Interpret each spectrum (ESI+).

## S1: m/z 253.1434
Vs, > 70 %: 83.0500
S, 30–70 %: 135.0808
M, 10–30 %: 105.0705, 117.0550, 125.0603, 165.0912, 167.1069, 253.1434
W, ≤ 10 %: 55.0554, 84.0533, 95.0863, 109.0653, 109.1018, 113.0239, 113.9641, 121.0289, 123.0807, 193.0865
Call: Ion C14H21O4+, likely [M+H]+ of C14H20O4; structure open. Retention 10.9 min.
Peaks:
  55.0554 = C4H7+ (C10H14O4 lost)
  83.0500 = C5H7O+ (C9H14O3 lost)
  95.0863 = C7H11+ (C7H10O4 lost)
  105.0705 = C8H9+ (C6H12O4 lost)
  109.0653 = C7H9O+ (C7H12O3 lost)
  109.1018 = C8H13+ (C6H8O4 lost)
  113.0239 = C5H5O3+ (C9H16O lost)
  117.0550 = C5H9O3+ (C9H12O lost)
  121.0289 = C7H5O2+ (C7H16O2 lost)
  123.0807 = C8H11O+ (C6H10O3 lost)
  125.0603 = C7H9O2+ (C7H12O2 lost)
  135.0808 = C9H11O+ (C5H10O3 lost)
  165.0912 = C10H13O2+ (C4H8O2 lost)
  167.1069 = C10H15O2+ (C4H6O2 lost)
  193.0865 = C11H13O3+ (C3H8O lost)
  253.1434 = C14H21O4+ precursor

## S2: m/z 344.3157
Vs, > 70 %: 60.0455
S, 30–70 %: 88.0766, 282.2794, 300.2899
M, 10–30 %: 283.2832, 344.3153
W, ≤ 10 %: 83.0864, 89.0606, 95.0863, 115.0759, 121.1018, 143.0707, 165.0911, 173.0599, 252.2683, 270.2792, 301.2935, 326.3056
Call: Ion formula C20H42NO3+; adduct and structure open. Retention 10.9 min.
Peaks:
  60.0455 = C2H6NO+
  88.0766 = C4H10NO+
  95.0863 = C7H11+
  115.0759 = C6H11O2+
  121.1018 = C9H13+
  252.2683 = C17H34N+ (C3H8O3 lost)
  270.2792 = C17H36NO+ (C3H6O2 lost)
  282.2794 = C18H36NO+ (C2H6O2 lost)
  300.2899 = C18H38NO2+ (C2H4O lost)
  326.3056 = C20H40NO2+ (H2O lost)
  344.3153 = C20H42NO3+ precursor
Structure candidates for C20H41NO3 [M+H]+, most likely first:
  4-(hydroxymethyl)-2-methyl-6-tetradecyl-1,3-oxazinan-5-ol, CCCCCCCCCCCCCCC1OC(C)NC(CO)C1O, p=39%
  none of these, p=61%

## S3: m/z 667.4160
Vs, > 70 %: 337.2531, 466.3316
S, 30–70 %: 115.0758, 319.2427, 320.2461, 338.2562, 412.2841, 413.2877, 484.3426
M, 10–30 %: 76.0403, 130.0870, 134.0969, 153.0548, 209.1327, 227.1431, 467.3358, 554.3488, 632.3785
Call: Ion C35H59N2O10+, likely [M+NH4]+ of C35H55NO10; structure open. Likely class: Steroids and steroid derivatives. Retention 10.9 min.
Peaks:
  76.0403 = C2H6NO2+
  115.0758 = C6H11O2+
  130.0870 = C6H12NO2+
  134.0969 = C9H12N+
  153.0548 = C8H9O3+
  209.1327 = C16H17+
  227.1431 = C16H19O+
  319.2427 = C24H31+
  320.2461 = C19H32N2O2+•
  337.2531 = C24H33O+
  338.2562 = C16H36NO6+
  412.2841 = C26H38NO3+
  413.2877 = C18H41N2O8+
  466.3316 = C27H46O6+•
  484.3426 = C30H46NO4+ (C5H13NO6 lost)
  554.3488 = C33H48NO6+ (C2H11NO4 lost)
  632.3785 = C35H54NO9+ (H2O + NH3 lost)

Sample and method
Source: Fusarium fujikuroi
Acquired on: Q Exactive
Material: culture extract
Treatment: unconditioned medium control
Medium: high-nitrogen ICI medium (60 mM NH4NO3)
Data set: Fusarium
Tags: Co-Culture 10% ICI 100% ICI
